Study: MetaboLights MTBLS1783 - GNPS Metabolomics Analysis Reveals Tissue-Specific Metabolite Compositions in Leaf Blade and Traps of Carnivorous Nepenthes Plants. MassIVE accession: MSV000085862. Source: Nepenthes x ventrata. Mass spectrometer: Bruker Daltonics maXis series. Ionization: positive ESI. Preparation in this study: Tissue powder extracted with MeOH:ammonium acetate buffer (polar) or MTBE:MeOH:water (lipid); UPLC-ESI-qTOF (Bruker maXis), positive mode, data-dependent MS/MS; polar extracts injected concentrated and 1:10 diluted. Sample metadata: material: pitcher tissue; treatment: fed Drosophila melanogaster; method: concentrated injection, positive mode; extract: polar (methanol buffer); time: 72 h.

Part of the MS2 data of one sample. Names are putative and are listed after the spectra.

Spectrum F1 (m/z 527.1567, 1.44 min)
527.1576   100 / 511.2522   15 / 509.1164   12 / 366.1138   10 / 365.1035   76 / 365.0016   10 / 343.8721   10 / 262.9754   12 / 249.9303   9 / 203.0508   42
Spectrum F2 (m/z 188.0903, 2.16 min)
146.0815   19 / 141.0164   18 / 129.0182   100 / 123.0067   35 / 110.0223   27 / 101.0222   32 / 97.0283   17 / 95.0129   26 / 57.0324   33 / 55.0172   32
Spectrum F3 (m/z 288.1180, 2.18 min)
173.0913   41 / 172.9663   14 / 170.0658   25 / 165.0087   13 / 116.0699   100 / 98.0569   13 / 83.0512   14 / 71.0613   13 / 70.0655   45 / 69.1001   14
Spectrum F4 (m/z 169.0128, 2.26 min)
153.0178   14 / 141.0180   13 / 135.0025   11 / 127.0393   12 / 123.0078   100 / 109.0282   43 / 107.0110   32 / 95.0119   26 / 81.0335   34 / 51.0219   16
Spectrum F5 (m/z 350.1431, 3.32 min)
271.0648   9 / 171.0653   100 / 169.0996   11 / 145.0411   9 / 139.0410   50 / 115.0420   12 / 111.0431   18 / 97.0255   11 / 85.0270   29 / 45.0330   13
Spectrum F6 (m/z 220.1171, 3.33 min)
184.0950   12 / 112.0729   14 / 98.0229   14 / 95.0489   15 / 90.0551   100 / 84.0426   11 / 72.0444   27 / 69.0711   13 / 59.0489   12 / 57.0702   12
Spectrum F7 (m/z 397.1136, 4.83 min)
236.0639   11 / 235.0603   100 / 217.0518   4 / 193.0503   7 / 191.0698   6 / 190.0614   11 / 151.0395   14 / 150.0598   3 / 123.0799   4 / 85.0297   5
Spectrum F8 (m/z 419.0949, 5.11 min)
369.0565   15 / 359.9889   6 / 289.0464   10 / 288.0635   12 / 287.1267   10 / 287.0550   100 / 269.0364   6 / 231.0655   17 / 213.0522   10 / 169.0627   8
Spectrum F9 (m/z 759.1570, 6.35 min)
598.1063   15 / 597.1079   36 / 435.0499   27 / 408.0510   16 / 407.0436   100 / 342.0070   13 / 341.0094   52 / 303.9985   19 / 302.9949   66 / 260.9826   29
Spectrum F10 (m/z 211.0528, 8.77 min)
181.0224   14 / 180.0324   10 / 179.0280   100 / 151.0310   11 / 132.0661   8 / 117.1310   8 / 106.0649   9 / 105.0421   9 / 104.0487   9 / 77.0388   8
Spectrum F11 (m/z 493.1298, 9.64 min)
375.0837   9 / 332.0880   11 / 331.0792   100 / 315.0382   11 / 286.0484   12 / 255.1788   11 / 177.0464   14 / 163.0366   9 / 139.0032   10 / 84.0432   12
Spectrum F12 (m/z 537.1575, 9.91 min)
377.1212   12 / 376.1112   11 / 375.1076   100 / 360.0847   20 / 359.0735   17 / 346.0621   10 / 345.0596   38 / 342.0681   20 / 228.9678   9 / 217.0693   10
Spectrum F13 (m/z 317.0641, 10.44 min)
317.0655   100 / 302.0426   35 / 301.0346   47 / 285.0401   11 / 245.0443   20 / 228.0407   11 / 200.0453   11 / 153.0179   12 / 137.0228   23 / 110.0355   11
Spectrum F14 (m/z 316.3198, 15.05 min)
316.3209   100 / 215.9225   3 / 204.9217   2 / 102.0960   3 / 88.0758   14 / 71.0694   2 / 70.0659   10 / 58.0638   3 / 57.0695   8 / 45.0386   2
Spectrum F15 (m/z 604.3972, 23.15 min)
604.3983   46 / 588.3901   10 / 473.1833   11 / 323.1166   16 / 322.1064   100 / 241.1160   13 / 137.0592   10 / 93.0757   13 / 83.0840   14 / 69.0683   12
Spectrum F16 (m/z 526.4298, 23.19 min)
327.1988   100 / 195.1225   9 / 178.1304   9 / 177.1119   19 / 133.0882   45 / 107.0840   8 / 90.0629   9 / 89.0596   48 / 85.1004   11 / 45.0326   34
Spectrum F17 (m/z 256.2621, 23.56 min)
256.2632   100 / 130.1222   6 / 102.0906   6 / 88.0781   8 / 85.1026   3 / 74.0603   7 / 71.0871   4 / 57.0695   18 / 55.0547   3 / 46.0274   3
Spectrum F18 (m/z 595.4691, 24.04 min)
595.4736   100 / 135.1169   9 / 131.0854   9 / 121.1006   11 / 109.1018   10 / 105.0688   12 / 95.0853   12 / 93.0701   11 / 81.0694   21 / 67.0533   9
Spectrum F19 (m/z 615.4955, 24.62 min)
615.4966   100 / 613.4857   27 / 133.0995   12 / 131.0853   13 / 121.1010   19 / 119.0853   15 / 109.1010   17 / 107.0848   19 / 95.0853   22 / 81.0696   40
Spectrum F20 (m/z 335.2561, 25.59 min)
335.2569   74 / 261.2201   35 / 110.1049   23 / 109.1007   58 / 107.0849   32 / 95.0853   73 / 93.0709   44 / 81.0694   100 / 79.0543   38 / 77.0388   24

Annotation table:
F1 (527.1567): Ion formula C18H32NaO16+; adduct and structure open. Likely class: Organooxygen compounds.
Peaks:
- 527.1576 C18H32NaO16+ (precursor)
- 365.1035 C12H22NaO11+
- 203.0508 C6H12NaO6+
Candidates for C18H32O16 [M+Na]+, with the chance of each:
- Melezitose, OCC1OC(OC2C(O)C(CO)OC2(CO)OC2OC(CO)C(O)C(O)C2O)C(O)C(O)C1O (0.07)
- OCC1OC(OC2OC(CO)C(O)C(OC3OC(CO)C(O)C(O)C3O)C2O)C(O)C(O)C1O (0.04)
- none of these (0.89)
F2 (188.0903): Ion formula C8H14NO4+; adduct and structure open.
Peaks:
- 146.0815 C6H12NO3+
- 129.0182 C5H5O4+
- 101.0222 C4H5O3+
- 97.0283 C5H5O2+
- 95.0129 C5H3O2+
- 57.0324 C3H5O+
- 55.0172 C3H3O+
F3 (288.1180): C11H18N3O6+; most likely C11H17N3O6 as [M+H]+. No structure assigned.
Peaks:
- 173.0913 C7H13N2O3+
- 170.0658 C4H12NO6+
- 116.0699 C5H10NO2+
- 70.0655 C4H8N+
Candidates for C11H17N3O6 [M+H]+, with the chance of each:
- Asp-Gly-Pro, NC(CC(=O)O)C(=O)NCC(=O)N1CCCC1C(=O)O (0.38)
- Gly-Asp-Pro, NCC(=O)NC(CC(=O)O)C(=O)N1CCCC1C(=O)O (0.16)
- none of these (0.46)
F4 (169.0128): Ion formula C7H5O5+; adduct and structure open.
Peaks:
- 141.0180 C6H5O4+
- 95.0119 C5H3O2+
- 81.0335 C5H5O+
- 51.0219 C4H3+
F5 (350.1431): Ion formula C14H24NO9+; adduct and structure open. Likely class: Organooxygen compounds.
Peaks:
- 171.0653 C8H11O4+
- 111.0431 C6H7O2+
- 45.0330 C2H5O+
F6 (220.1171): [M+H]+ of C9H17NO5. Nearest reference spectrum pantothenic acid, CC(C)(CO)C(O)C(=O)NCCC(=O)O; the fit is partial, so an isomer is as likely. Compound class: Organic oxygen compounds / Organooxygen compounds.
Peaks:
- 98.0229 C4H4NO2+
- 95.0489 C6H7O+
- 90.0551 C3H8NO2+
- 72.0444 C3H6NO+
- 59.0489 C3H7O+
- 57.0702 C4H9+
F7 (397.1136): C18H21O10+; most likely C18H20O10 as [M+H]+. No structure assigned.
Peaks:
- 235.0603 C12H11O5+
- 191.0698 C11H11O3+
- 190.0614 C11H10O3+•
- 151.0395 C8H7O3+
Candidates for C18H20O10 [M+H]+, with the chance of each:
- Cc1cc(OC2OC(CO)C(O)C(O)C2O)cc2oc(CC(=O)O)cc(=O)c12 (in silico) (0.09)
- Cc1cc(O)cc2oc(CC(=O)OC3OC(CO)C(O)C(O)C3O)cc(=O)c12 (in silico) (0.03)
- none of these (0.88)
F8 (419.0949): Ion formula C20H19O10+; adduct and structure open. Likely class: Flavonoids.
Peaks:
- 288.0635 C15H12O6+•
- 287.1267 C17H19O4+
- 287.0550 C15H11O6+
- 231.0655 C13H11O4+
F9 (759.1570): No confident match or formula.
F10 (211.0528): C9H11N2O2S+; most likely C9H10N2O2S as [M+H]+. No structure assigned.
Peaks:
- 179.0280 C8H7N2OS+
- 151.0310 C7H7N2S+
- 106.0649 C7H8N+
- 104.0487 C7H6N+
- 77.0388 C6H5+
F11 (493.1298): Ion formula C23H25O12+; adduct and structure open. Likely class: Flavonoids.
Peaks:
- 375.0837 C22H15O6+
- 332.0880 C17H16O7+•
- 331.0792 C17H15O7+
F12 (537.1575): C25H29O13+; most likely C25H28O13 as [M+H]+. No structure assigned.
Peaks:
- 377.1212 C19H21O8+
- 375.1076 C19H19O8+
- 360.0847 C18H16O8+•
- 359.0735 C18H15O8+
- 345.0596 C17H13O8+
- 217.0693 C9H13O6+
F13 (317.0641): [M+H]+ of C16H12O7. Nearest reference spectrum 3-O-methylquercetin, c1cc(-c2oc3cc(O)cc(O)c3c(=O)c2OC)cc(O)c1O; the fit is partial, so an isomer is as likely. The isomer Azaleatin (COc1cc(O)cc2oc(-c3ccc(O)c(O)c3)c(O)c(=O)c12) fits about as well. (Phenylpropanoids and polyketides > Flavonoids).
Peaks:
- 317.0655 C16H13O7+ (precursor)
- 302.0426 C15H10O7+•
- 301.0346 C15H9O7+
- 285.0401 C15H9O6+
- 245.0443 C13H9O5+
- 228.0407 C13H8O4+•
- 200.0453 C12H8O3+•
- 153.0179 C7H5O4+
- 137.0228 C7H5O3+
- 110.0355 C6H6O2+•
F14 (316.3198): C19H42NO2+; most likely C19H41NO2 as [M+H]+. No structure assigned.
Peaks:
- 316.3209 C19H42NO2+ (precursor)
- 88.0758 C4H10NO+
- 70.0659 C4H8N+
- 57.0695 C4H9+
Candidates, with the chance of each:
- 2-[2-hydroxyethyl(pentadecyl)amino]ethanol, CCCCCCCCCCCCCCCN(CCO)CCO as [M+H]+ (0.44)
- FA 19:0, CCCCCCCCCCCCCCCCCCC(=O)O as [M+NH4]+ (0.08)
- Methyl stearate, CCCCCCCCCCCCCCCCCC(=O)OC as [M+NH4]+ (0.05)
- none of these (0.43)
F15 (604.3972): Unknown.
F16 (526.4298): Ion formula C27H60NO8+; adduct and structure open. Likely class: Organooxygen compounds.
Peaks:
- 327.1988 C14H31O8+
- 195.1225 C8H19O5+
- 85.1004 C6H13+
- 45.0326 C2H5O+
F17 (256.2621): C16H34NO+; most likely C16H33NO as [M+H]+. No structure assigned.
Peaks:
- 256.2632 C16H34NO+ (precursor)
- 130.1222 C7H16NO+
- 102.0906 C5H12NO+
- 74.0603 C3H8NO+
- 57.0695 C4H9+
- 55.0547 C4H7+
Candidates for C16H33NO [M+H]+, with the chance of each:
- Palmitamide, CCCCCCCCCCCCCCCC(N)=O (0.11)
- none of these (0.89)
F18 (595.4691): Ion formula C39H63O4+; adduct and structure open. Likely class: Glycerolipids.
Peaks:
- 595.4736 C39H63O4+ (precursor)
- 135.1169 C10H15+
- 131.0854 C10H11+
- 121.1006 C9H13+
- 109.1018 C8H13+
- 105.0688 C8H9+
- 95.0853 C7H11+
- 93.0701 C7H9+
- 81.0694 C6H9+
- 67.0533 C5H7+
F19 (615.4955): C39H67O5+; most likely C39H66O5 as [M+H]+. No structure assigned. Likely class: Glycerolipids.
Peaks:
- 615.4966 C39H67O5+ (precursor)
- 131.0853 C10H11+
- 121.1010 C9H13+
- 119.0853 C9H11+
- 109.1010 C8H13+
- 107.0848 C8H11+
- 95.0853 C7H11+
- 81.0696 C6H9+
F20 (335.2561): Ion formula C21H35O3+; adduct and structure open.
Peaks:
- 335.2569 C21H35O3+ (precursor)
- 261.2201 C18H29O+
- 109.1007 C8H13+
- 107.0849 C8H11+
- 95.0853 C7H11+
- 81.0694 C6H9+
- 79.0543 C6H7+
- 77.0388 C6H5+
